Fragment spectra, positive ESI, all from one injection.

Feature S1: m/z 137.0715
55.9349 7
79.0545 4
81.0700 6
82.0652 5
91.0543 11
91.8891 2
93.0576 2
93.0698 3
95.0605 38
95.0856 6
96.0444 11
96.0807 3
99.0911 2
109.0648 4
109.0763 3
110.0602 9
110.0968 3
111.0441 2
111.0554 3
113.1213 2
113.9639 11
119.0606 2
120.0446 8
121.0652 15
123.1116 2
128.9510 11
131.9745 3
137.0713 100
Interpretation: The ion is C7H9N2O+. (p = 0.91). tR 2.3 min.
Peak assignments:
79.0545 C6H7+ (CH2N2O lost)
81.0700 C6H9+ (CN2O lost)
82.0652 C5H8N+ (C2HNO lost)
95.0605 C5H7N2+ (C2H2O lost)
96.0444 C5H6NO+ (C2H3N lost)
109.0763 C6H9N2+ (CO lost)
110.0602 C6H8NO+ (HCN lost)
111.0554 C5H7N2O+ (C2H2 lost)
119.0606 C7H7N2+ (H2O lost)
120.0446 C7H6NO+ (NH3 lost)
137.0713 C7H9N2O+ (precursor)

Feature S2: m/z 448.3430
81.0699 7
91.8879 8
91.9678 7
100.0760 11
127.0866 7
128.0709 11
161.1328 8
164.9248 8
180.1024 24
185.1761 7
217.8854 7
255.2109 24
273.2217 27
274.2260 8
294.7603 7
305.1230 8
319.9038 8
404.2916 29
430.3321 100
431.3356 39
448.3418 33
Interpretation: The ion is C27H46NO4+. Likely class: Steroids and steroid derivatives. (p = 1.00). tR 3.7 min.
Peak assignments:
81.0699 C6H9+
100.0760 C5H10NO+
128.0709 C6H10NO2+
161.1328 C12H17+
180.1024 C10H14NO2+
255.2109 C19H27+
273.2217 C19H29O+
404.2916 C25H40O4+•
430.3321 C27H44NO3+ (H2O lost)
448.3418 C27H46NO4+ (precursor)

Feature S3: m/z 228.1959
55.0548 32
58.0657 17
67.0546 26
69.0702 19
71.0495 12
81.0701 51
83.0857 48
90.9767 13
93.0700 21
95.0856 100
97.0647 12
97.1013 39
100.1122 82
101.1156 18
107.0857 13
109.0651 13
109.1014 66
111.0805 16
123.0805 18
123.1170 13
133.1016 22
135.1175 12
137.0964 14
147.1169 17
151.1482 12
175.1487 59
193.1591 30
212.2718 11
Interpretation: The ion is C13H26NO2+. (p = 1.00). tR 4.4 min.
Peak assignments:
55.0548 C4H7+
58.0657 C3H8N+
67.0546 C5H7+
69.0702 C5H9+
71.0495 C4H7O+
81.0701 C6H9+
83.0857 C6H11+
93.0700 C7H9+
95.0856 C7H11+
97.0647 C6H9O+
97.1013 C7H13+
100.1122 C6H14N+
107.0857 C8H11+
109.0651 C7H9O+
109.1014 C8H13+
111.0805 C7H11O+
123.0805 C8H11O+
123.1170 C9H15+
133.1016 C10H13+ (C3H13NO2 lost)
135.1175 C10H15+ (C3H11NO2 lost)
147.1169 C11H15+ (C2H11NO2 lost)
151.1482 C11H19+ (C2H7NO2 lost)
175.1487 C13H19+ (2 H2O + NH3 lost)
193.1591 C13H21O+ (H2O + NH3 lost)

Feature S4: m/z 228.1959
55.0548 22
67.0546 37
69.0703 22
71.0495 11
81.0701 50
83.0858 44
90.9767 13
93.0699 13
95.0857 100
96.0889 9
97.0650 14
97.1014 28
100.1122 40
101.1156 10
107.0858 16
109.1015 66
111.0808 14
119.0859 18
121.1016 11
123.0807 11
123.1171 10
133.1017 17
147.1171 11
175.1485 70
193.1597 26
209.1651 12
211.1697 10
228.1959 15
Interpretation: The ion is C13H26NO2+. (p = 1.00). tR 4.2 min.
Peak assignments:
55.0548 C4H7+
67.0546 C5H7+
69.0703 C5H9+
71.0495 C4H7O+
81.0701 C6H9+
83.0858 C6H11+
93.0699 C7H9+
95.0857 C7H11+
97.0650 C6H9O+
97.1014 C7H13+
100.1122 C6H14N+
107.0858 C8H11+
109.1015 C8H13+
111.0808 C7H11O+
119.0859 C9H11+
121.1016 C9H13+
123.0807 C8H11O+
123.1171 C9H15+
133.1017 C10H13+ (C3H13NO2 lost)
147.1171 C11H15+ (C2H11NO2 lost)
175.1485 C13H19+ (2 H2O + NH3 lost)
193.1597 C13H21O+ (H2O + NH3 lost)
211.1697 C13H23O2+ (NH3 lost)
228.1959 C13H26NO2+ (precursor)

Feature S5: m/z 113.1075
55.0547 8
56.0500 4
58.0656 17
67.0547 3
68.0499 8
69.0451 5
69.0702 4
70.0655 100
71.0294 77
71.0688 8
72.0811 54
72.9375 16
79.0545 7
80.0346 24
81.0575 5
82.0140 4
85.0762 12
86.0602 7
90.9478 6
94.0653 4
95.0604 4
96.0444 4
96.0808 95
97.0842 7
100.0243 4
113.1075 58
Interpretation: The ion is C6H13N2+. May be an in-source fragment. (p = 1.00). tR 4.5 min.
Peak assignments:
55.0547 C4H7+ (C2H6N2 lost)
56.0500 C3H6N+ (C3H7N lost)
58.0656 C3H8N+ (C3H5N lost)
68.0499 C4H6N+ (C2H7N lost)
69.0451 C3H5N2+ (C3H8 lost)
69.0702 C5H9+ (CH4N2 lost)
70.0655 C4H8N+ (C2H5N lost)
72.0811 C4H10N+ (C2H3N lost)
85.0762 C4H9N2+ (C2H4 lost)
96.0808 C6H10N+ (NH3 lost)
113.1075 C6H13N2+ (precursor)

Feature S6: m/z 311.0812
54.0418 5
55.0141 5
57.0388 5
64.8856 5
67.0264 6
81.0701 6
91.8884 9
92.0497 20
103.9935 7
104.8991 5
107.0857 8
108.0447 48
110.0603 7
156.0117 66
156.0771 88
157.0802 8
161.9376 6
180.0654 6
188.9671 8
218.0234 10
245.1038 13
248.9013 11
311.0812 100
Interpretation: Tentative: Sulfadimethoxine (C12H14N4O4S, [M+H]+), COc1cc(NS(=O)(=O)c2ccc(N)cc2)nc(OC)n1, or a close isomer. The isomer Sulfadoxine (COc1ncnc(NS(=O)(=O)c2ccc(N)cc2)c1OC) fits about as well. Class: Benzenoids / Benzene and substituted derivatives. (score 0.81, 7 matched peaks). tR 3.5 min.
Peak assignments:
92.0497 C6H6N+
108.0447 C6H6NO+
110.0603 C6H8NO+
156.0117 C6H6NO2S+
156.0771 C6H10N3O2+
218.0234 C6H8N3O4S+ (C6H7N lost)
245.1038 C12H13N4O2+ (H2O2S lost)
311.0812 C12H15N4O4S+ (precursor)

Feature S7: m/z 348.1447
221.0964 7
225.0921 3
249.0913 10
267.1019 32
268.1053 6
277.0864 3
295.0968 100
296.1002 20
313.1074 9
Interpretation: The ion is C18H22NO6+. (p = 0.99). tR 3.2 min.
Peak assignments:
221.0964 C16H13O+
249.0913 C17H13O2+ (CH9NO4 lost)
267.1019 C17H15O3+ (CH7NO3 lost)
295.0968 C18H15O4+ (2 H2O + NH3 lost)
313.1074 C18H17O5+ (H2O + NH3 lost)

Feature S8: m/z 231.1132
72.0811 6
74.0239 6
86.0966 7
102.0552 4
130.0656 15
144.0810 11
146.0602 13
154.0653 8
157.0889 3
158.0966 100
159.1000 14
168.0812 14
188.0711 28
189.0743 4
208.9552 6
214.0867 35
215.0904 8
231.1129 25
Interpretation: C13H14N2O2, seen as [M+H]+. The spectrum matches Tetrahydroharman-3-carboxylic acid, CC1NC(C(=O)O)Cc2c1[nH]c1ccccc21 (MSI level 2). Class: Alkaloids and derivatives > Harmala alkaloids. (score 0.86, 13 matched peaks). tR 2.1 min.
Peak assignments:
74.0239 C2H4NO2+
102.0552 C4H8NO2+
130.0656 C9H8N+ indolylmethyl (quinolinium)
144.0810 C10H10N+ (C3H5NO2 lost)
146.0602 C9H8NO+ (C4H7NO lost)
154.0653 C11H8N+ (C2H7NO2 lost)
158.0966 C11H12N+ (C2H3NO2 lost)
168.0812 C12H10N+ (CH5NO2 lost)
188.0711 C11H10NO2+ (C2H5N lost)
214.0867 C13H12NO2+ (NH3 lost)
231.1129 C13H15N2O2+ (precursor)

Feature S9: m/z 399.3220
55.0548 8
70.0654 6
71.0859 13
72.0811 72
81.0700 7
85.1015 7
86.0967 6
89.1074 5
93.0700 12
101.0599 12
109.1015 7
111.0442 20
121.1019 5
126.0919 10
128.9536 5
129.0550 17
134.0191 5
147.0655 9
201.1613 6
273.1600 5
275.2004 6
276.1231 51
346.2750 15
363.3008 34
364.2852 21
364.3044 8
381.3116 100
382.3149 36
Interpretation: Likely formula C22H42N2O4 ([M+H]+, ion C22H43N2O4+). (p = 0.95). tR 3.5 min.
Peak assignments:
55.0548 C4H7+
70.0654 C4H8N+
71.0859 C5H11+
72.0811 C4H10N+
81.0700 C6H9+
85.1015 C6H13+
86.0967 C5H12N+
89.1074 C4H13N2+
93.0700 C7H9+
101.0599 C5H9O2+
109.1015 C8H13+
111.0442 C6H7O2+
121.1019 C9H13+
126.0919 C7H12NO+
129.0550 C6H9O3+
147.0655 C6H11O4+
346.2750 C22H36NO2+ (2 H2O + NH3 lost)
363.3008 C22H39N2O2+ (2 H2O lost)
364.2852 C22H38NO3+ (H2O + NH3 lost)
381.3116 C22H41N2O3+ (H2O lost)

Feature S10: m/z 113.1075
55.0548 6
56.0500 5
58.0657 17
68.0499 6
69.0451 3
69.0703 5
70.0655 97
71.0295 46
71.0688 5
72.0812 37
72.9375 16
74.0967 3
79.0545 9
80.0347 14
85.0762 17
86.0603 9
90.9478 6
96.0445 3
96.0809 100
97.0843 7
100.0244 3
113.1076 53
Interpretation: The ion is C6H13N2+. (p = 1.00). tR 4.1 min.
Peak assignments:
55.0548 C4H7+ (C2H6N2 lost)
56.0500 C3H6N+ (C3H7N lost)
58.0657 C3H8N+ (C3H5N lost)
68.0499 C4H6N+ (C2H7N lost)
69.0703 C5H9+ (CH4N2 lost)
70.0655 C4H8N+ (C2H5N lost)
72.0812 C4H10N+ (C2H3N lost)
85.0762 C4H9N2+ (C2H4 lost)
96.0809 C6H10N+ (NH3 lost)
113.1076 C6H13N2+ (precursor)

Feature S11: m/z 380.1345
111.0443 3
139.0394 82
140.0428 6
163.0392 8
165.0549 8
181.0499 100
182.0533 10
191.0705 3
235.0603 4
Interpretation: Likely formula C18H18O8 ([M+NH4]+, ion C18H22NO8+). (p = 0.99). tR 2.1 min.
Peak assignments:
139.0394 C7H7O3+
163.0392 C9H7O3+
165.0549 C9H9O3+
181.0499 C9H9O4+
235.0603 C12H11O5+

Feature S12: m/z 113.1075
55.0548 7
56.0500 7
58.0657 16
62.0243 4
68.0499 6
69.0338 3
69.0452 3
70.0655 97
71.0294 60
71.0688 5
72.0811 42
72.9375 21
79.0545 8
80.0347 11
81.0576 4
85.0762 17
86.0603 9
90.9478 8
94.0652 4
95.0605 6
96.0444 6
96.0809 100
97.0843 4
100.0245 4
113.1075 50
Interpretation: The ion is C6H13N2+. (p = 1.00). tR 3.9 min.
Peak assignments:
55.0548 C4H7+ (C2H6N2 lost)
56.0500 C3H6N+ (C3H7N lost)
58.0657 C3H8N+ (C3H5N lost)
68.0499 C4H6N+ (C2H7N lost)
70.0655 C4H8N+ (C2H5N lost)
72.0811 C4H10N+ (C2H3N lost)
85.0762 C4H9N2+ (C2H4 lost)
96.0809 C6H10N+ (NH3 lost)
113.1075 C6H13N2+ (precursor)

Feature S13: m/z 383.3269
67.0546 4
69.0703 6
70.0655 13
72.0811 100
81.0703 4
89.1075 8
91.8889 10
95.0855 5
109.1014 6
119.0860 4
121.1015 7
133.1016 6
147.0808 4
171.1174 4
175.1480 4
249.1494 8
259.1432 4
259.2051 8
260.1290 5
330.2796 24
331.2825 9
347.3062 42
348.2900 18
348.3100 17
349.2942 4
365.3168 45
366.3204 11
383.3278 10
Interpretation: Likely formula C22H42N2O3 ([M+H]+, ion C22H43N2O3+). (p = 0.97). tR 3.7 min.
Peak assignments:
67.0546 C5H7+
69.0703 C5H9+
70.0655 C4H8N+
72.0811 C4H10N+
81.0703 C6H9+
89.1075 C4H13N2+
95.0855 C7H11+
109.1014 C8H13+
121.1015 C9H13+
133.1016 C10H13+
171.1174 C13H15+
330.2796 C22H36NO+ (2 H2O + NH3 lost)
347.3062 C22H39N2O+ (2 H2O lost)
348.2900 C22H38NO2+ (H2O + NH3 lost)
365.3168 C22H41N2O2+ (H2O lost)
383.3278 C22H43N2O3+ (precursor)

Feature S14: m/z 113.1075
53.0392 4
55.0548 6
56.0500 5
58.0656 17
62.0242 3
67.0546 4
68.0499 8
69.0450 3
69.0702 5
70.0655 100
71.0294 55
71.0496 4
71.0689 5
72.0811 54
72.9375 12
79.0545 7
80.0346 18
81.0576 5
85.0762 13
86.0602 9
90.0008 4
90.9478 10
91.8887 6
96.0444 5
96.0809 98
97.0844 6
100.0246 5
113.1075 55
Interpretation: The ion is C6H13N2+. (p = 1.00). tR 4.7 min.
Peak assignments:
55.0548 C4H7+ (C2H6N2 lost)
56.0500 C3H6N+ (C3H7N lost)
58.0656 C3H8N+ (C3H5N lost)
68.0499 C4H6N+ (C2H7N lost)
69.0702 C5H9+ (CH4N2 lost)
70.0655 C4H8N+ (C2H5N lost)
72.0811 C4H10N+ (C2H3N lost)
85.0762 C4H9N2+ (C2H4 lost)
96.0809 C6H10N+ (NH3 lost)
113.1075 C6H13N2+ (precursor)

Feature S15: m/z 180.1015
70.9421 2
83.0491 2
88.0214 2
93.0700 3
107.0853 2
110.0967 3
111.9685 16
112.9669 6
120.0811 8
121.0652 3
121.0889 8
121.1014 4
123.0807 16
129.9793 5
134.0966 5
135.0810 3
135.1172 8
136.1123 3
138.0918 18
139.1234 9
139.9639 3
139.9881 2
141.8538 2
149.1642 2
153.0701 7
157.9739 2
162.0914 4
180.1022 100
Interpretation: The ion is C10H14NO2+. (p = 1.00). tR 4.4 min.
Peak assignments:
83.0491 C5H7O+ (C5H7NO lost)
93.0700 C7H9+ (C3H5NO2 lost)
107.0853 C8H11+ (C2H3NO2 lost)
110.0967 C7H12N+ (C3H2O2 lost)
120.0811 C8H10N+ (C2H4O2 lost)
121.0652 C8H9O+ (C2H5NO lost)
121.0889 C8H11N+•
121.1014 C9H13+ (CHNO2 lost)
123.0807 C8H11O+ (C2H3NO lost)
134.0966 C9H12N+ (CH2O2 lost)
135.0810 C9H11O+ (CH3NO lost)
136.1123 C9H14N+ (CO2 lost)
138.0918 C8H12NO+ (C2H2O lost)
162.0914 C10H12NO+ (H2O lost)
180.1022 C10H14NO2+ (precursor)

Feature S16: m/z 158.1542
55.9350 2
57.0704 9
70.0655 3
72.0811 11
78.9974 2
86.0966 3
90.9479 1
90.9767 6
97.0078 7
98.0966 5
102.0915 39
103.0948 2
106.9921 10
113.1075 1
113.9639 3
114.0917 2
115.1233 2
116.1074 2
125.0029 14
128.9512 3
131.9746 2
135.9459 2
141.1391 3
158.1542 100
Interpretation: The ion is C9H20NO+. (p = 1.00). tR 4.1 min.
Peak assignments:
57.0704 C4H9+
70.0655 C4H8N+ (C5H12O lost)
72.0811 C4H10N+ (C5H10O lost)
86.0966 C5H12N+ (C4H8O lost)
98.0966 C6H12N+ (C3H8O lost)
102.0915 C5H12NO+ (C4H8 lost)
114.0917 C6H12NO+ (C3H8 lost)
116.1074 C6H14NO+ (C3H6 lost)
158.1542 C9H20NO+ (precursor)

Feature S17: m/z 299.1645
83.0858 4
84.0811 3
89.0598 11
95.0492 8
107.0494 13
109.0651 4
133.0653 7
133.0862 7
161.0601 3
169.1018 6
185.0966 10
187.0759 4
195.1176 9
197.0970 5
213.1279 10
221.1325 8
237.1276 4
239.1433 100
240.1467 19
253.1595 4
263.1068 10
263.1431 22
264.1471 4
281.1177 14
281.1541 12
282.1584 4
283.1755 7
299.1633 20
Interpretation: The ion is C19H23O3+. (p = 1.00). tR 3.0 min.
Peak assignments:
83.0858 C6H11+
95.0492 C6H7O+
107.0494 C7H7O+
133.0653 C9H9O+
169.1018 C13H13+
185.0966 C13H13O+
187.0759 C12H11O2+
195.1176 C15H15+
197.0970 C14H13O+
213.1279 C15H17O+ (C4H6O2 lost)
221.1325 C17H17+ (C2H6O3 lost)
237.1276 C17H17O+ (C2H6O2 lost)
239.1433 C17H19O+ (C2H4O2 lost)
263.1431 C19H19O+ (2 H2O lost)
281.1541 C19H21O2+ (H2O lost)
299.1633 C19H23O3+ (precursor)

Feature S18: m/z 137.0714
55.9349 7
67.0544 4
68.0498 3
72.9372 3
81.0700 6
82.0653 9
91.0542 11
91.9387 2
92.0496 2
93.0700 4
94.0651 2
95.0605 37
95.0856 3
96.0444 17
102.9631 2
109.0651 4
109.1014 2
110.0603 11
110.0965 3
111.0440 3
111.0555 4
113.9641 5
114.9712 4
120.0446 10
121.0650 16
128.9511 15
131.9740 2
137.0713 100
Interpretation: The ion is C7H9N2O+. (p = 0.91). tR 1.7 min.
Peak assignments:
67.0544 C5H7+ (C2H2N2O lost)
68.0498 C4H6N+ (C3H3NO lost)
81.0700 C6H9+ (CN2O lost)
82.0653 C5H8N+ (C2HNO lost)
92.0496 C6H6N+ (CH3NO lost)
94.0651 C6H8N+ (HNCO lost)
95.0605 C5H7N2+ (C2H2O lost)
96.0444 C5H6NO+ (C2H3N lost)
110.0603 C6H8NO+ (HCN lost)
111.0555 C5H7N2O+ (C2H2 lost)
120.0446 C7H6NO+ (NH3 lost)
137.0713 C7H9N2O+ (precursor)

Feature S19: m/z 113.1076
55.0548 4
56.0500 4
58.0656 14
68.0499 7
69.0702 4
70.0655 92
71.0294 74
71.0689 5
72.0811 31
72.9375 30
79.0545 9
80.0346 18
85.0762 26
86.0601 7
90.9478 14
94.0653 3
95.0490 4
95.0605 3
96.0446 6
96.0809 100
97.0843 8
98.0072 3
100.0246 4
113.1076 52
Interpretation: The ion is C6H13N2+. (p = 1.00). tR 3.4 min.
Peak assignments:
56.0500 C3H6N+ (C3H7N lost)
58.0656 C3H8N+ (C3H5N lost)
68.0499 C4H6N+ (C2H7N lost)
69.0702 C5H9+ (CH4N2 lost)
70.0655 C4H8N+ (C2H5N lost)
72.0811 C4H10N+ (C2H3N lost)
85.0762 C4H9N2+ (C2H4 lost)
96.0809 C6H10N+ (NH3 lost)
113.1076 C6H13N2+ (precursor)

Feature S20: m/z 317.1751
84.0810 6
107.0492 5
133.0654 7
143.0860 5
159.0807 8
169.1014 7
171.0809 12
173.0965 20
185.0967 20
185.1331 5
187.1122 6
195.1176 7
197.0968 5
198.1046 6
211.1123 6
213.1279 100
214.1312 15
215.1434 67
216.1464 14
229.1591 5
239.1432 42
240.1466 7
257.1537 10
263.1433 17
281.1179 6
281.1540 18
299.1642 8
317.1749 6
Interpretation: The ion is C19H25O4+. (p = 1.00). tR 3.0 min.
Peak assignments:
107.0492 C7H7O+
133.0654 C9H9O+
143.0860 C11H11+
159.0807 C11H11O+
169.1014 C13H13+
171.0809 C12H11O+
173.0965 C12H13O+
185.0967 C13H13O+
185.1331 C14H17+
187.1122 C13H15O+
195.1176 C15H15+
197.0968 C14H13O+
211.1123 C15H15O+
213.1279 C15H17O+
215.1434 C15H19O+
229.1591 C16H21O+ (C3H4O3 lost)
239.1432 C17H19O+ (C2H6O3 lost)
257.1537 C17H21O2+ (C2H4O2 lost)
263.1433 C19H19O+ (3 H2O lost)
281.1540 C19H21O2+ (2 H2O lost)
299.1642 C19H23O3+ (H2O lost)
317.1749 C19H25O4+ (precursor)

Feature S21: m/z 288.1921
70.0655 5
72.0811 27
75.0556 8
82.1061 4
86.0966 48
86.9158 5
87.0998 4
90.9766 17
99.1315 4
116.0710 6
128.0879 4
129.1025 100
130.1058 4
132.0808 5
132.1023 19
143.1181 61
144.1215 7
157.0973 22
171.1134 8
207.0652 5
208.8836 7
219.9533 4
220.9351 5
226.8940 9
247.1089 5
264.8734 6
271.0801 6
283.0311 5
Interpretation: Likely formula C13H25N3O4 ([M+H]+, ion C13H26N3O4+). (p = 0.95). tR 1.9 min.
Chance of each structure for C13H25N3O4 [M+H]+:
Gly-Ile-Val, CCC(C)C(NC(=O)CN)C(=O)NC(C(=O)O)C(C)C 0.07
Gly-Val-Ile, CCC(C)C(NC(=O)C(NC(=O)CN)C(C)C)C(=O)O 0.06
none of these 0.87
Peak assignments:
70.0655 C4H8N+
72.0811 C4H10N+
75.0556 C2H7N2O+
86.0966 C5H12N+
116.0710 C5H10NO2+
129.1025 C6H13N2O+
132.0808 C9H10N+
132.1023 C6H14NO2+
143.1181 C7H15N2O+
157.0973 C7H13N2O2+
171.1134 C8H15N2O2+

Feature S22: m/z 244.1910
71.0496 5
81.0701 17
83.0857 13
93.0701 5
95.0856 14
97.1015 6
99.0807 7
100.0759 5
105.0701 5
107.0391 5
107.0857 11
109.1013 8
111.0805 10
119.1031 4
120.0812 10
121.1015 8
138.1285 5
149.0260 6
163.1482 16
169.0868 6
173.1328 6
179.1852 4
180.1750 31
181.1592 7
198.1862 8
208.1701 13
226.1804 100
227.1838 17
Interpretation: Likely formula C13H25NO3 ([M+H]+, ion C13H26NO3+). Likely class: Fatty Acyls. (p = 0.95). tR 4.0 min.
Chance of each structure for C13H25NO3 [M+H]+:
13-amino-13-oxotridecanoic acid, NC(=O)CCCCCCCCCCCC(=O)O (in silico) 0.21
none of these 0.79
Peak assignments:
71.0496 C4H7O+
81.0701 C6H9+
83.0857 C6H11+
93.0701 C7H9+
95.0856 C7H11+
97.1015 C7H13+
99.0807 C6H11O+
100.0759 C5H10NO+
105.0701 C8H9+
107.0857 C8H11+
109.1013 C8H13+
111.0805 C7H11O+
120.0812 C8H10N+
121.1015 C9H13+
138.1285 C9H16N+
163.1482 C12H19+ (CH7NO3 lost)
173.1328 C13H17+ (H9NO3 lost)
180.1750 C12H22N+ (CH2O2 + H2O lost)
181.1592 C12H21O+ (CH5NO2 lost)
198.1862 C12H24NO+ (CH2O2 lost)
208.1701 C13H22NO+ (2 H2O lost)
226.1804 C13H24NO2+ (H2O lost)

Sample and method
Species: Homo sapiens
Instrument: Q Exactive
Study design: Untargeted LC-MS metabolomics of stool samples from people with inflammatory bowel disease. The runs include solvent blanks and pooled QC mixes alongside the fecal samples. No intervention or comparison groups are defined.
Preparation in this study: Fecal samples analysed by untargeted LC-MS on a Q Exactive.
Material: feces
Clinical group: inflammatory bowel disease
Dataset: IBD Stool Samples Metabolomics
